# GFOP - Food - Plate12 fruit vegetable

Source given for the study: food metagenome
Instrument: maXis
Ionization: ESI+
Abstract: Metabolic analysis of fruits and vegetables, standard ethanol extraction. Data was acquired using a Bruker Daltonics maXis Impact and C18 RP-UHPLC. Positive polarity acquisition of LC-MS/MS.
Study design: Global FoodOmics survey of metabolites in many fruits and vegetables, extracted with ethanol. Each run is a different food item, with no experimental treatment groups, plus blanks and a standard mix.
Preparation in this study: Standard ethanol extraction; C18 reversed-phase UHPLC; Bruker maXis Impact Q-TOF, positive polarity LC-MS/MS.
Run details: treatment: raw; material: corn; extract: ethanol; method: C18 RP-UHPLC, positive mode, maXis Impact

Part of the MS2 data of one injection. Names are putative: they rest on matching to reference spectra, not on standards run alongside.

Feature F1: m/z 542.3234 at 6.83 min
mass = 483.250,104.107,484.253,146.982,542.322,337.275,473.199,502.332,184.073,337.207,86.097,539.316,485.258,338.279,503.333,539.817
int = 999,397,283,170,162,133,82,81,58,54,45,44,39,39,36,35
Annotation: Ion C26H50NNaO7P+, likely [M+Na]+ of C26H50NO7P; structure open. Estimated probability 0.99.
Peak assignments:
  86.097: C5H12N+
  104.107: C5H14NO+
  146.982: C2H5NaO4P+
  337.275: C21H37O3+
  483.250: C23H41NaO7P+
  502.332: C26H49NO6P+
  542.322: precursor

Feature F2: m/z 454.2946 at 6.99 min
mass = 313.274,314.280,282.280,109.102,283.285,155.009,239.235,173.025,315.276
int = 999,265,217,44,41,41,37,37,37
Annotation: Level 3: LPE 16:0 | C21H44NO7P | [M+H]+.
Peak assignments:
  109.102: C8H13+
  282.280: C18H36NO+
  313.274: C19H37O3+

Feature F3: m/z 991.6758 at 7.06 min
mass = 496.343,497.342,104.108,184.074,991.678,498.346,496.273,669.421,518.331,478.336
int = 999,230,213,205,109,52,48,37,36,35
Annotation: The ion is C48H101N2O14P2+. Estimated probability 0.98.
Peak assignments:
  184.074: C5H15NO4P+
  991.678: precursor

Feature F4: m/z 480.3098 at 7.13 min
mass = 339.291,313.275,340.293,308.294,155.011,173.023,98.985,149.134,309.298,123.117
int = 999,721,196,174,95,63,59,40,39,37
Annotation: Lipid: LPE 18:1 (C23H46NO7P, [M+H]+).
Peak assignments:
  98.985: H4O4P+
  155.011: C3H8O5P+
  308.294: C20H38NO+
  313.275: C19H37O3+
  339.291: C21H39O3+

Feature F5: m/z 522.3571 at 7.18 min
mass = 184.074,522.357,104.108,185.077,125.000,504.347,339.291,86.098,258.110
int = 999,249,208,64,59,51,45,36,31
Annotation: Level 3: LPC 18:1 | C26H52NO7P | [M+H]+.
Peak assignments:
  104.108: C5H14NO+
  125.000: C2H6O4P+
  184.074: C5H15NO4P+
  339.291: C21H39O3+
  504.347: C26H51NO6P+
  522.357: precursor

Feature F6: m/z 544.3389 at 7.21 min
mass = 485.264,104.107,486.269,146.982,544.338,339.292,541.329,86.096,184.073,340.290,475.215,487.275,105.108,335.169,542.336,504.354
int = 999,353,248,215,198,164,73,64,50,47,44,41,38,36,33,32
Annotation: Level 3: C26H52NO7P | [M+Na]+ | LPC 18:1 or isomer.
Peak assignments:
  86.096: C5H12N+
  104.107: C5H14NO+
  146.982: C2H5NaO4P+
  485.264: C23H43NaO7P+
  544.338: precursor

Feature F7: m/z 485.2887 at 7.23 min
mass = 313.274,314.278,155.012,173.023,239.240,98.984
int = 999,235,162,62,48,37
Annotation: [M+H]+ of LPG 16:0, C22H45O9P; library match, given at the level the spectrum supports. The spectrum gives chain length, not branching or attachment site.
Peak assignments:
  313.274: C19H37O3+

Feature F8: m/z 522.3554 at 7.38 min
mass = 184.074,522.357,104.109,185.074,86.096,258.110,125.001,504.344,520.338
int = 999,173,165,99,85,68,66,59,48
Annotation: [M+H]+ of LPC 18:1, C26H52NO7P; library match, given at the level the spectrum supports.
Peak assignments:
  86.096: C5H12N+
  125.001: C2H6O4P+
  184.074: C5H15NO4P+
  258.110: C8H21NO6P+
  504.344: C26H51NO6P+
  522.357: precursor

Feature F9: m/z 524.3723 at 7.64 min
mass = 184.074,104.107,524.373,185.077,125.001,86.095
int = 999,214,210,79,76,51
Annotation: Level 3: LPC 18:0 | C26H54NO7P | [M+H]+.
Peak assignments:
  86.095: C5H12N+
  104.107: C5H14NO+
  184.074: C5H15NO4P+
  524.373: precursor

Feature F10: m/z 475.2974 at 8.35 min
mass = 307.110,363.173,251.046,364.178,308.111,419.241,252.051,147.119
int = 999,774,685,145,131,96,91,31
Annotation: Ion C28H44O4P+, likely [M+H]+ of C28H43O4P; structure open. Estimated probability 0.90.
Candidates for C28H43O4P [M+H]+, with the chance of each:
  bis(2,4-ditert-butylphenyl) hydrogen phosphate, CC(C)(C)c1ccc(OP(=O)(O)Oc2ccc(C(C)(C)C)cc2C(C)(C)C)c(C(C)(C)C)c1 0.30
  bis(2,6-ditert-butylphenyl) hydrogen phosphate, CC(C)(C)c1cccc(C(C)(C)C)c1OP(=O)(O)Oc1c(C(C)(C)C)cccc1C(C)(C)C 0.07
  CC(C)(C)CC(C)(C)c1ccc(OP(=O)(O)Oc2ccc(C(C)(C)CC(C)(C)C)cc2)cc1 0.04
  bis(3,5-ditert-butylphenyl) hydrogen phosphate, CC(C)(C)c1cc(OP(=O)(O)Oc2cc(C(C)(C)C)cc(C(C)(C)C)c2)cc(C(C)(C)C)c1 0.03
  not listed 0.56
Peak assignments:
  251.046: C12H12O4P+
  307.110: C16H20O4P+
  363.173: C20H28O4P+

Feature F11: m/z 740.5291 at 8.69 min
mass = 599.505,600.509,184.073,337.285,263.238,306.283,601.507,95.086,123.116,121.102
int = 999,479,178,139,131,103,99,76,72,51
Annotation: The ion is C41H75NO8P+. Estimated probability 1.00.
Peak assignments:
  95.086: C7H11+
  121.102: C9H13+
  184.073: C5H15NO4P+
  263.238: C18H31O+
  337.285: C18H42O3P+
  599.505: C39H67O4+

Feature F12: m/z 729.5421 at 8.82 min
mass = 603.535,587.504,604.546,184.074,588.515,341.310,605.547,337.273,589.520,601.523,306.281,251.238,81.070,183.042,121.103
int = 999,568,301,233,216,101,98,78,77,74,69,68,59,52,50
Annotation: The ion is C41H78O8P+. Estimated probability 0.99.
Peak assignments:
  81.070: C6H9+
  183.042: C5H12O5P+
  184.074: C9H12O4+•
  251.238: C17H31O+
  337.273: C21H37O3+
  587.504: C38H67O4+
  588.515: C38H68O4+•
  601.523: C39H69O4+
  603.535: C39H71O4+
  604.546: C39H72O4+•

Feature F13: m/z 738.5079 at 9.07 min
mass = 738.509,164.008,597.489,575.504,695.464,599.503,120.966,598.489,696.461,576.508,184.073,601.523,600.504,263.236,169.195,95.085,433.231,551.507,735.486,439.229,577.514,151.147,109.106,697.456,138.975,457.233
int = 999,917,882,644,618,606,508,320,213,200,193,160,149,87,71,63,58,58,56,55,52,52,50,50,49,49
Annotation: The ion is C39H74NNaO8P+. Estimated probability 0.98.
Peak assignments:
  95.085: C7H11+
  164.008: C2H8NNaO4P+
  169.195: C12H25+
  433.231: C19H39NaO7P+
  599.503: C37H68NaO4+
  600.504: C38H66NO4+
  695.464: C37H69NaO8P+
  696.461: C36H68NNaO8P+
  738.509: precursor

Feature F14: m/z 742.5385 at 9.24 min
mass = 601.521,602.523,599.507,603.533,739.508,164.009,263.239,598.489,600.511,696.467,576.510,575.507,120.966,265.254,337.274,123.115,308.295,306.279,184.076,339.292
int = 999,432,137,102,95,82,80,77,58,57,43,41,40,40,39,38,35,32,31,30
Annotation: Fragments are those of a phosphatidylethanolamine. Mass fits PE 36:3, C41H76NO8P, as [M+H]+. Only the total of carbons and double bonds is known.
Peak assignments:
  265.254: C18H33O+
  599.507: C39H67O4+
  601.521: C39H69O4+
  603.533: C39H71O4+

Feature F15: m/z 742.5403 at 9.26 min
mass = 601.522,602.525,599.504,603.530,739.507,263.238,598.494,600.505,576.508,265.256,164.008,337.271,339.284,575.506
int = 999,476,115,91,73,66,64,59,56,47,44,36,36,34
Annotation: Lipid: PE 36:3 (C41H76NO8P, [M+H]+). Sum composition; the individual chains are not resolved.
Peak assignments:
  263.238: C18H31O+
  598.494: C35H69NO4P+
  599.504: C39H67O4+
  601.522: C39H69O4+

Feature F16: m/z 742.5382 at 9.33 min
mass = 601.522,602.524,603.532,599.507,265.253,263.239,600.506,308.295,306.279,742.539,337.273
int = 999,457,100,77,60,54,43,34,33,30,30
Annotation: PE 36:3, C41H76NO8P, [M+H]+; phosphatidylethanolamine by its class-specific fragments.
Peak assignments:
  263.239: C18H31O+
  265.253: C18H33O+
  599.507: C39H67O4+
  601.522: C39H69O4+
  742.539: precursor

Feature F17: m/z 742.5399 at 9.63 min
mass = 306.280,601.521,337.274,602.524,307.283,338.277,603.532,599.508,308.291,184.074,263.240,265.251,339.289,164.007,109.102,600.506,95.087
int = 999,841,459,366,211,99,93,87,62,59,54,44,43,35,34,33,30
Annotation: The ion is C41H77NO8P+. Likely class: Glycerophospholipids. Estimated probability 0.99.
Peak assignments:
  184.074: C5H15NO4P+
  306.280: C20H36NO+
  337.274: C21H37O3+
  339.289: C21H39O3+
  599.508: C39H67O4+
  601.521: C39H69O4+
  603.532: C39H71O4+

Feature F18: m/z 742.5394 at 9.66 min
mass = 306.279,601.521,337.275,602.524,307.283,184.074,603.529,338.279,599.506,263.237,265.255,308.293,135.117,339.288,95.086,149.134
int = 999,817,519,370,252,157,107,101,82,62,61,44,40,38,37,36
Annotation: The ion is C41H77NO8P+. Likely class: Glycerophospholipids. Estimated probability 0.99.
Peak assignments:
  135.117: C10H15+
  184.074: C5H15NO4P+
  263.237: C18H31O+
  265.255: C18H33O+
  306.279: C20H36NO+
  308.293: C20H38NO+
  337.275: C21H37O3+
  599.506: C39H67O4+
  601.521: C39H69O4+

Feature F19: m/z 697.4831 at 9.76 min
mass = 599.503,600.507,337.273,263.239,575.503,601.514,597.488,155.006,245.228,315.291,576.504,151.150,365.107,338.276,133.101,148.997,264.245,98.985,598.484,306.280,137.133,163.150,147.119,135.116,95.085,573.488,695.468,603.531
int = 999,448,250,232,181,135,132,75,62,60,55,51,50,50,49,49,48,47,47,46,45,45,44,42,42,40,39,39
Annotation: Ion C39H70O8P+, likely [M+H]+ of C39H69O8P; structure open. Estimated probability 0.94.
Peak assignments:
  95.085: C7H11+
  98.985: H4O4P+
  133.101: C10H13+
  135.116: C10H15+
  137.133: C10H17+
  245.228: C18H29+
  315.291: C19H39O3+
  337.273: C21H37O3+
  573.488: C37H65O4+
  575.503: C37H67O4+
  597.488: C39H65O4+
  599.503: C39H67O4+

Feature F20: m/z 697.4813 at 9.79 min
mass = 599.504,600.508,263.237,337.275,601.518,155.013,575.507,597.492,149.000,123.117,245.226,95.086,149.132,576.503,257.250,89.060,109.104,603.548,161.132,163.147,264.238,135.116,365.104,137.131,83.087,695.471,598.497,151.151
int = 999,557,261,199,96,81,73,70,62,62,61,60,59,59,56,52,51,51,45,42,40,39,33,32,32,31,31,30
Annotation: Ion C39H70O8P+, likely [M+H]+ of C39H69O8P; structure open. Estimated probability 0.95.
Peak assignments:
  95.086: C7H11+
  123.117: C9H15+
  149.000: C4H6O4P+
  149.132: C11H17+
  161.132: C12H17+
  163.147: C12H19+
  245.226: C18H29+
  263.237: C18H31O+
  337.275: C21H37O3+
  575.507: C37H67O4+
  597.492: C39H65O4+
  599.504: C39H67O4+
  600.508: C39H68O4+•
  601.518: C39H69O4+

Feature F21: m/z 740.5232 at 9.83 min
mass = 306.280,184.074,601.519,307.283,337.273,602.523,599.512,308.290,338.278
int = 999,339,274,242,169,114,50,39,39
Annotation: The ion is C41H75NO8P+. Estimated probability 0.98.
Peak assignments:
  184.074: C5H15NO4P+
  306.280: C20H36NO+
  337.273: C21H37O3+
  601.519: C39H69O4+

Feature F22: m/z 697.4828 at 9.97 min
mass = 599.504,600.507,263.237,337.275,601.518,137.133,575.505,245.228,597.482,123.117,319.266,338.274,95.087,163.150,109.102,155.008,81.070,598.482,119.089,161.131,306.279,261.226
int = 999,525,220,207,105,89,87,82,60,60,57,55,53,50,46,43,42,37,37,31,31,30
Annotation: Ion C39H70O8P+, likely [M+H]+ of C39H69O8P; structure open. Estimated probability 0.96.
Peak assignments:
  81.070: C6H9+
  95.087: C7H11+
  109.102: C8H13+
  123.117: C9H15+
  137.133: C10H17+
  245.228: C18H29+
  263.237: C18H31O+
  337.275: C21H37O3+
  575.505: C37H67O4+
  599.504: C39H67O4+
  601.518: C39H69O4+
